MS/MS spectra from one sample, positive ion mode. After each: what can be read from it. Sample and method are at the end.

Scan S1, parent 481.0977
53.0397 21
55.0192 14
57.0352 12
65.0402 6
67.0209 4
68.9980 34 C3HO2+
69.0347 35
79.0196 8
81.0339 17 C5H5O+
85.0290 19 C4H5O2+
91.0542 5 C7H7+
97.0280 18 C5H5O2+
103.0552 6 C8H7+
105.0682 5
109.0279 18 C6H5O2+
111.0081 10 C5H3O3+
115.0563 13
121.0296 5
121.0618 6
125.0246 6
133.0262 4
137.0227 13 C7H5O3+
147.0450 9 C9H7O2+
153.0178 100 C7H5O4+
161.0602 7 C10H9O2+
165.0187 8 C8H5O4+
171.0432 7 C11H7O2+
179.0356 8
189.0528 10
199.0356 4
203.0347 10 C11H7O4+
217.0495 28 C12H9O4+
219.0302 7
244.0342 7
245.0429 19
273.0392 10 C14H9O6+
What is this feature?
[M+H]+ of C21H20O13: Myricetin-3-O-galactoside, O=c1c(OC2OC(CO)C(O)C(O)C2O)c(-c2cc(O)c(O)c(O)c2)oc2cc(O)cc(O)c12, or an isomer much like it. Class: Flavonoids. (p = 0.92).
Candidates for C21H20O13 [M+H]+, with the chance of each: Myricetin-3-O-galactoside, O=c1c(OC2OC(CO)C(O)C(O)C2O)c(-c2cc(O)c(O)c(O)c2)oc2cc(O)cc(O)c12 14%; something else 86%

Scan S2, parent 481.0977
57.0355 3
61.0308 5
69.0345 8 C4H5O+
81.0349 6
85.0285 21 C4H5O2+
97.0300 6
109.0288 4 C6H5O2+
111.0078 4 C5H3O3+
137.0234 3 C7H5O3+
153.0182 19 C7H5O4+
165.0169 14
217.0504 6 C12H9O4+
245.0442 10 C13H9O5+
273.0402 11 C14H9O6+
301.0335 3 C15H9O7+
319.0446 100 C15H11O8+
What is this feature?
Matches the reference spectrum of Myricetin-3-O-galactoside. Formula C21H20O13, ion [M+H]+, structure Oc1c(O)cc(-c2oc3cc(O)cc(O)c3c(=O)c2OC2OC(CO)C(O)C(O)C2O)cc1O. A positional isomer or stereoisomer could give the same spectrum.

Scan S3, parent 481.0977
61.0310 4
69.0337 6 C4H5O+
85.0290 17 C4H5O2+
97.0283 7 C5H5O2+
109.0298 4
111.0093 5
137.0234 3 C7H5O3+
153.0190 18 C7H5O4+
165.0169 13
217.0495 7 C12H9O4+
245.0451 9 C13H9O5+
273.0375 14
290.0404 4
319.0450 100 C15H11O8+
319.1990 3
Annotation?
Neutral formula C21H20O13 ([M+H]+); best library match Myricetin-3-O-galactoside, SMILES O=c1c(OC2OC(CO)C(O)C(O)C2O)c(-c2cc(O)c(O)c(O)c2)oc2cc(O)cc(O)c12. No standard was run, so an isomer is possible.

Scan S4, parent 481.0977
53.0386 19 C4H5+
55.0189 13
57.0346 8
61.0299 7
65.0389 13 C5H5+
67.0177 6 C4H3O+
68.9971 47 C3HO2+
69.0339 52 C4H5O+
77.0393 8 C6H5+
79.0177 8 C5H3O+
81.0343 19 C5H5O+
85.0286 23 C4H5O2+
89.0382 6 C7H5+
91.0536 9 C7H7+
97.0293 12 C5H5O2+
109.0284 13 C6H5O2+
111.0072 13 C5H3O3+
111.0460 8
115.0525 9
125.0272 6
137.0242 25 C7H5O3+
147.0449 7 C9H7O2+
153.0175 100 C7H5O4+
161.0589 7 C10H9O2+
165.0213 10
171.0406 10
175.0331 7
179.0328 10
189.0545 14 C11H9O3+
203.0291 13
216.0400 6
217.0495 36 C12H9O4+
217.0889 10
219.0272 11
245.0447 27 C13H9O5+
273.0372 8
Best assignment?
[M+H]+ of C21H20O13: Myricetin-3-O-galactoside, O=c1c(OC2OC(CO)C(O)C(O)C2O)c(-c2cc(O)c(O)c(O)c2)oc2cc(O)cc(O)c12, or an isomer much like it. Class: Flavonoids. (p = 0.92).
Candidates for C21H20O13 [M+H]+, with the chance of each: Myricetin-3-O-galactoside, O=c1c(OC2OC(CO)C(O)C(O)C2O)c(-c2cc(O)c(O)c(O)c2)oc2cc(O)cc(O)c12 14%; something else 86%

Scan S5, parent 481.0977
53.0396 19
55.0190 10
57.0367 23
61.0291 16 C2H5O2+
65.0393 7 C5H5+
67.0177 7 C4H3O+
68.9984 44
69.0331 45 C4H5O+
79.0169 13 C5H3O+
81.0322 34
85.0306 11
89.0370 6
97.0283 15 C5H5O2+
105.0703 14 C8H9+
109.0284 33 C6H5O2+
111.0084 7 C5H3O3+
115.0520 13
119.0475 9
121.0268 6
125.0253 7
137.0232 15 C7H5O3+
149.0582 6
153.0178 100 C7H5O4+
161.0596 7 C10H9O2+
165.0193 16
165.0495 7
177.0547 7 C10H9O3+
179.0352 12
189.0551 12 C11H9O3+
195.0285 7 C9H7O5+
203.0324 16
217.0494 41 C12H9O4+
219.0248 7
227.0279 8
245.0484 17
273.0390 9 C14H9O6+
Best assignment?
[M+H]+ of C21H20O13: Myricetin-3-O-galactoside, O=c1c(OC2OC(CO)C(O)C(O)C2O)c(-c2cc(O)c(O)c(O)c2)oc2cc(O)cc(O)c12, or an isomer much like it. (p = 0.91).
Candidates for C21H20O13 [M+H]+, with the chance of each: Myricetin-3-O-galactoside, O=c1c(OC2OC(CO)C(O)C(O)C2O)c(-c2cc(O)c(O)c(O)c2)oc2cc(O)cc(O)c12 14%; something else 86%

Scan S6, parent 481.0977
61.0298 4
69.0345 9
85.0284 19 C4H5O2+
97.0280 10 C5H5O2+
109.0299 3
111.0062 6
137.0232 4 C7H5O3+
153.0189 23 C7H5O4+
165.0178 16 C8H5O4+
179.0330 4 C9H7O4+
217.0500 7 C12H9O4+
245.0417 10
273.0372 16
290.0417 4
301.0305 4
319.0450 100 C15H11O8+
Best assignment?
Neutral formula C21H20O13 ([M+H]+); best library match Myricetin-3-O-galactoside, SMILES O=c1c(OC2OC(CO)C(O)C(O)C2O)c(-c2cc(O)c(O)c(O)c2)oc2cc(O)cc(O)c12. A positional isomer or stereoisomer could give the same spectrum.

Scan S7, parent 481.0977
61.0296 8
69.0338 7 C4H5O+
85.0306 16
97.0298 6
111.0085 5 C5H3O3+
137.0240 4 C7H5O3+
153.0193 17
165.0183 12 C8H5O4+
179.0386 4
217.0462 6
245.0416 12
273.0390 14 C14H9O6+
301.0330 3
319.0449 100 C15H11O8+
Identity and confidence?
[M+H]+, C21H20O13, O=c1c(OC2OC(CO)C(O)C(O)C2O)c(-c2cc(O)c(O)c(O)c2)oc2cc(O)cc(O)c12, Myricetin-3-O-galactoside [level 2] Isomers are not excluded.

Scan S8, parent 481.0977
51.0256 5
53.0396 16 C4H5+
55.0190 16
57.0345 9 C3H5O+
61.0292 8 C2H5O2+
65.0390 9 C5H5+
67.0193 7
68.9974 40 C3HO2+
69.0335 38 C4H5O+
79.0194 7
81.0336 16 C5H5O+
85.0291 21 C4H5O2+
91.0548 5 C7H7+
97.0284 18 C5H5O2+
105.0700 8 C8H9+
109.0293 17 C6H5O2+
111.0060 7
115.0536 12 C9H7+
121.0653 8 C8H9O+
125.0239 8 C6H5O3+
133.0614 7
137.0227 25 C7H5O3+
147.0454 6
153.0177 100 C7H5O4+
165.0181 15 C8H5O4+
171.0438 10 C11H7O2+
175.0410 7
179.0336 6 C9H7O4+
189.0572 8
199.0371 5
203.0342 14 C11H7O4+
217.0488 30 C12H9O4+
219.0297 7 C11H7O5+
244.0412 5
245.0437 16 C13H9O5+
273.0337 6
Identity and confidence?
[M+H]+ of C21H20O13: Myricetin-3-O-galactoside, O=c1c(OC2OC(CO)C(O)C(O)C2O)c(-c2cc(O)c(O)c(O)c2)oc2cc(O)cc(O)c12, or an isomer much like it. Class: Flavonoids. (p = 0.92).
Candidates for C21H20O13 [M+H]+, with the chance of each: Myricetin-3-O-galactoside, O=c1c(OC2OC(CO)C(O)C(O)C2O)c(-c2cc(O)c(O)c(O)c2)oc2cc(O)cc(O)c12 14%; something else 86%

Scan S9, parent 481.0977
61.0301 4
69.0333 7 C4H5O+
81.0339 5 C5H5O+
85.0286 17 C4H5O2+
97.0295 5
111.0070 5 C5H3O3+
137.0227 3 C7H5O3+
153.0177 21 C7H5O4+
165.0182 11 C8H5O4+
217.0473 7
245.0432 9
273.0383 13
290.0404 3
301.0334 4 C15H9O7+
319.0447 100 C15H11O8+
Annotation?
[M+H]+ of Myricetin-3-O-galactoside (C21H20O13); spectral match. O=c1c(OC2OC(CO)C(O)C(O)C2O)c(-c2cc(O)c(O)c(O)c2)oc2cc(O)cc(O)c12 Stereochemistry is not determined.

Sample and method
Sample origin: Ginkgo biloba
Acquired on: 6520B Q-TOF LC/MS
Study design: A spectral library of purified compounds isolated from Ginkgo biloba leaf, each run being one pure compound measured by MS/MS. There is no experimental comparison between conditions.
Run type: standard
Title: MS/MS spectra of 48 purified compounds from Ginkgo Biloba
